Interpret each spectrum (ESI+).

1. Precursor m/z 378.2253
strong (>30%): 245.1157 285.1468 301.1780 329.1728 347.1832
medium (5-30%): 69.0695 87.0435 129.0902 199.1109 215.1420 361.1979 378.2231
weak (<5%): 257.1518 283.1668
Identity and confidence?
The ion is C21H32NO5+. Confidence 0.99. Observed at 551 s.

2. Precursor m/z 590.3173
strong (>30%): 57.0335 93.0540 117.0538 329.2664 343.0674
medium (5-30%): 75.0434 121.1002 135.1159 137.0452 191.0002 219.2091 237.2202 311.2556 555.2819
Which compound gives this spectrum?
C25H52NO12S+; most likely C25H48O12S as [M+NH4]+. No structure assigned. Confidence 0.91. Observed at 552 s.

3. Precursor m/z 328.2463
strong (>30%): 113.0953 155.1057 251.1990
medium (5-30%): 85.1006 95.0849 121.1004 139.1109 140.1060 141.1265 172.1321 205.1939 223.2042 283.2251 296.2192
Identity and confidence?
The ion is C18H34NO4+. Confidence 0.90. Observed at 553 s.

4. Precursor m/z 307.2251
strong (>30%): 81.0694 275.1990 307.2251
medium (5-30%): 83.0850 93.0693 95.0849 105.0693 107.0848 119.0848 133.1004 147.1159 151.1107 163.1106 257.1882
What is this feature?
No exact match. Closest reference: FA 18:2;O3 ([M+H-2H2O]+ 293.2111), shifted by +14.0157 (+CH2). That gives C19H31O3+. Suggests one more CH2 (methylated form or homolog). The scaffold is a hypothesis. Observed at 553 s.

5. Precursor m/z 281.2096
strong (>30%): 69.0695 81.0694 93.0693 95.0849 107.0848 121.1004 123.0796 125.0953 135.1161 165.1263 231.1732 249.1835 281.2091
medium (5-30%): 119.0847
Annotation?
The ion is C17H29O3+. Confidence 1.00. Observed at 553 s.

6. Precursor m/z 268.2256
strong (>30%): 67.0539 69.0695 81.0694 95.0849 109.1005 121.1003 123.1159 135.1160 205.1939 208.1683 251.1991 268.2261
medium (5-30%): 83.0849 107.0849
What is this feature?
Peaks explained: 95.0849 C7H11+, 81.0694 C6H9+. The ion is C16H30NO2+. Confidence 0.97. Observed at 553 s.

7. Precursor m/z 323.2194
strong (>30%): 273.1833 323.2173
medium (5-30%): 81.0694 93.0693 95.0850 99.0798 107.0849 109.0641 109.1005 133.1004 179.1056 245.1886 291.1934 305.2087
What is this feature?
No annotation. Observed at 556 s.

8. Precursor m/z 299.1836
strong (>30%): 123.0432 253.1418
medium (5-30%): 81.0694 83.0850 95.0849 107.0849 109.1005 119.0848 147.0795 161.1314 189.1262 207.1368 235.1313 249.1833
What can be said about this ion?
The ion is C16H27O5+. Confidence 0.99. Observed at 556 s.

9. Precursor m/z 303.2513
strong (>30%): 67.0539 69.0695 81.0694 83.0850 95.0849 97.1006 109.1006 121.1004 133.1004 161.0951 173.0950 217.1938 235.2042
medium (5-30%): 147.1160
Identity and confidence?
C17H35O4+; most likely C17H34O4 as [M+H]+. No structure assigned. Confidence 0.95. Observed at 558 s.
Chance of each structure for C17H34O4 [M+H]+: methyl 10,16-dihydroxyhexadecanoate, COC(=O)CCCCCCCCC(O)CCCCCCO, p=0.28; methyl 9,16-dihydroxyhexadecanoate, COC(=O)CCCCCCCC(O)CCCCCCCO, p=0.14; methyl 7,16-dihydroxyhexadecanoate, COC(=O)CCCCCC(O)CCCCCCCCCO, p=0.04; methyl 8,16-dihydroxyhexadecanoate, COC(=O)CCCCCCC(O)CCCCCCCCO, p=0.03; other, p=0.51

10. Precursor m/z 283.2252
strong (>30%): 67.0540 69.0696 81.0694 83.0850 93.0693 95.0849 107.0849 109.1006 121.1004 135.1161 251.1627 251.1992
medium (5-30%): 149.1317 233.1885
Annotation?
Peaks explained: 251.1992 C16H27O2+, 121.1004 C9H13+, 109.1006 C8H13+, 95.0849 C7H11+, 81.0694 C6H9+, 67.0540 C5H7+. The ion is C17H31O3+. Confidence 0.99. Observed at 559 s.

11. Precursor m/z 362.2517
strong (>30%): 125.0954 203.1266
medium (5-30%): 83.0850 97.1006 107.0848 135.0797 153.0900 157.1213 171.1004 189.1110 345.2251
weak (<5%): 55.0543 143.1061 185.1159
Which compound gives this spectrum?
C18H36NO6+; most likely C18H32O6 as [M+NH4]+. No structure assigned. Confidence 0.96. Observed at 559 s.

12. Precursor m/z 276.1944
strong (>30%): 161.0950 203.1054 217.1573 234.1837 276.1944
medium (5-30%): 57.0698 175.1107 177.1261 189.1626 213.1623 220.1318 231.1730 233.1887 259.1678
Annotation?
The ion is C17H26NO2+. Confidence 0.98. Observed at 559 s.

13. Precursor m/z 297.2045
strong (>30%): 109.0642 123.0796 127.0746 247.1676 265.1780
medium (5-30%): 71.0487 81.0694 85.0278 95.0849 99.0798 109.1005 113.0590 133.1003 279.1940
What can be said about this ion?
Tentative composition C17H29O4+. Confidence 0.82. Observed at 560 s.

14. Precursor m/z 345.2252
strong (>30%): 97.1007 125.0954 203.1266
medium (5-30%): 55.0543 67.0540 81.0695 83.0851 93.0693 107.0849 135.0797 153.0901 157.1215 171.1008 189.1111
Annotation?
C18H33O6+; most likely C18H32O6 as [M+H]+. No structure assigned. Confidence 0.98. Observed at 560 s.

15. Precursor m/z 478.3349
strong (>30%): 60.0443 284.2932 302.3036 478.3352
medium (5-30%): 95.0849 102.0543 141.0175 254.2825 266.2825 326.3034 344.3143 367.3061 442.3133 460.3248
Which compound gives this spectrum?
The ion is C24H48NO8+. Confidence 0.96. Observed at 561 s.

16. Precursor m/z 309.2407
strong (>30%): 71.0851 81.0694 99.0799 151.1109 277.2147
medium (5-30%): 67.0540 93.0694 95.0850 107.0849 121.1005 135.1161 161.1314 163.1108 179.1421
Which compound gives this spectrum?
Main product ions: 277.2147 C18H29O2+, 99.0799 C6H11O+, 71.0851 C5H11+. The ion is C19H33O3+. Likely class: Fatty Acyls. Confidence 1.00. Observed at 562 s.

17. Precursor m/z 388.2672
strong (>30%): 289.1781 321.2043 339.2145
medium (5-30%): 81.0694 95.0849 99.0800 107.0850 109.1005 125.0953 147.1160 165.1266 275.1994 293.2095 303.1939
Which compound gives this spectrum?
C20H38NO6+; most likely C20H34O6 as [M+NH4]+. No structure assigned. Confidence 0.98. Observed at 562 s.

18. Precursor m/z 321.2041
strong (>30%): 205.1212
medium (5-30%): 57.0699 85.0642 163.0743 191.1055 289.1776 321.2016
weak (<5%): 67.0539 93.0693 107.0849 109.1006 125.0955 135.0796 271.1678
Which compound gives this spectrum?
The ion is C19H29O4+. Confidence 0.99. Observed at 562 s.

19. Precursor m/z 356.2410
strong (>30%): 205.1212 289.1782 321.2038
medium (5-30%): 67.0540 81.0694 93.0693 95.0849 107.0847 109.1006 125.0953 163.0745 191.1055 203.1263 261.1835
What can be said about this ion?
Fragments: 321.2038 C19H29O4+, 289.1782 C18H25O3+. C19H34NO5+; most likely C19H30O5 as [M+NH4]+. No structure assigned. Confidence 0.97. Observed at 563 s.

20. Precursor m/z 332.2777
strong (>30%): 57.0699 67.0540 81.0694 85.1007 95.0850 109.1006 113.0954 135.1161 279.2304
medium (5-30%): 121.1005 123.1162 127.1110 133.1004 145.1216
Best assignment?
C18H38NO4+; most likely C18H34O4 as [M+NH4]+. No structure assigned. Confidence 0.76. Observed at 563 s.

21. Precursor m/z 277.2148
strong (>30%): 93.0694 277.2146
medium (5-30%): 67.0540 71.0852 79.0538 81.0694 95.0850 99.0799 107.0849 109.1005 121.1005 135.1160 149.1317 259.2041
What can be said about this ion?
The ion is C18H29O2+. May be an in-source fragment. Confidence 1.00. Observed at 564 s.

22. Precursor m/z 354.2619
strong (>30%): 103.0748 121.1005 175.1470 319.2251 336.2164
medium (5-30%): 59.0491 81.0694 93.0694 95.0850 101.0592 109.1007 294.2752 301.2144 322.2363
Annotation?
C20H36NO4+; most likely C20H32O4 as [M+NH4]+. No structure assigned. Confidence 1.00. Observed at 564 s.
Chance of each structure for C20H32O4 [M+NH4]+: Prostaglandin A1, CCCCCC(O)C=CC1C=CC(=O)C1CCCCCCC(=O)O, p=0.16; Dihydroagathic acid, C=C1CCC2C(C)(C(=O)O)CCCC2(C)C1CCC(C)CC(=O)O, p=0.06; CC1(C(=O)O)CCCC2(C)C3CCC4CC3(CCC12)CC4(O)CO, p=0.05; C=C1CCC2C(C)(C(=O)O)CCCC2(C)C1CCC(=CCO)CO, p=0.03; other, p=0.70

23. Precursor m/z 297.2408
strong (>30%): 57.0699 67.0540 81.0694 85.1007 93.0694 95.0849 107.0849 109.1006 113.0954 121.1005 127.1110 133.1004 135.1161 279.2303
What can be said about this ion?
The ion is C18H33O3+. Confidence 1.00. Observed at 564 s.

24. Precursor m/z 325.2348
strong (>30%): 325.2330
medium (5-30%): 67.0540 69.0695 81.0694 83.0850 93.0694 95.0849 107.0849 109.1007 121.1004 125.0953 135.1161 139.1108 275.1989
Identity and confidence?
Unassigned. Observed at 565 s.

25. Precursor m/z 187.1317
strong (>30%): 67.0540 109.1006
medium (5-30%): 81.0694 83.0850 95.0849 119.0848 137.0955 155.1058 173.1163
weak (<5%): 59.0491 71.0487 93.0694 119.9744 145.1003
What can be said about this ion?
C10H19O3+; most likely C10H18O3 as [M+H]+. No structure assigned. Confidence 0.99. Observed at 566 s.
Chance of each structure for C10H18O3 [M+H]+: Methyl 9-oxononanoate, COC(=O)CCCCCCCC=O, p=0.33; other, p=0.67

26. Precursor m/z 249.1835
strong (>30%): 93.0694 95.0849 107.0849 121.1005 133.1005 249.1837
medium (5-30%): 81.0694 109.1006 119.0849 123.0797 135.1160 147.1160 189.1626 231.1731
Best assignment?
The ion is C16H25O2+. Confidence 1.00. Observed at 566 s.

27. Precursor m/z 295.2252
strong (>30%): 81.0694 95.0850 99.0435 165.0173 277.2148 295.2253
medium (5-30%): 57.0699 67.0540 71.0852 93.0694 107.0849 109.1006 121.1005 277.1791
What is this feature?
Assigned ions: 277.2148 C18H29O2+, 99.0435 C5H7O2+, 95.0850 C7H11+, 81.0694 C6H9+. The ion is C18H31O3+. Confidence 1.00. Observed at 566 s.

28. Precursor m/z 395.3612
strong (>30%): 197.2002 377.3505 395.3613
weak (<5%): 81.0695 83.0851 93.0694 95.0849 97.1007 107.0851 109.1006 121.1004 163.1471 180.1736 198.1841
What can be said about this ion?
Tentative composition C24H47N2O2+. Confidence 0.78. Observed at 567 s.

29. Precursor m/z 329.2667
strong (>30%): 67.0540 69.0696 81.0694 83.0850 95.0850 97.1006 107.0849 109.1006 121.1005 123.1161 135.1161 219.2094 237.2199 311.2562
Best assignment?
Peaks explained: 237.2199 C16H29O+, 219.2094 C16H27+, 135.1161 C10H15+, 121.1005 C9H13+, 95.0850 C7H11+, 81.0694 C6H9+. The ion is C19H37O4+. Confidence 1.00. Observed at 569 s.

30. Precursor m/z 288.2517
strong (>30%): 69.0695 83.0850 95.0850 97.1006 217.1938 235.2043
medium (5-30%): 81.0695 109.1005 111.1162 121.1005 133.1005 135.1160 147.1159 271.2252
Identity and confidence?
Peaks explained: 235.2043 C16H27O+, 217.1938 C16H25+. The ion is C16H34NO3+. Confidence 0.99. Observed at 570 s.

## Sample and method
Listed for the study as a whole: environmental samples, Synechococcus
Mass spectrometer: Q Exactive Plus
Preparation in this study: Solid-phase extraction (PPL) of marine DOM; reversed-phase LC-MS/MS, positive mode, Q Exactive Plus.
Run details: material: algal extract; method: positive mode MS2, Q Exactive Plus
Dataset: DOM Inter-Laboratory-LCMS-2021-Lab030
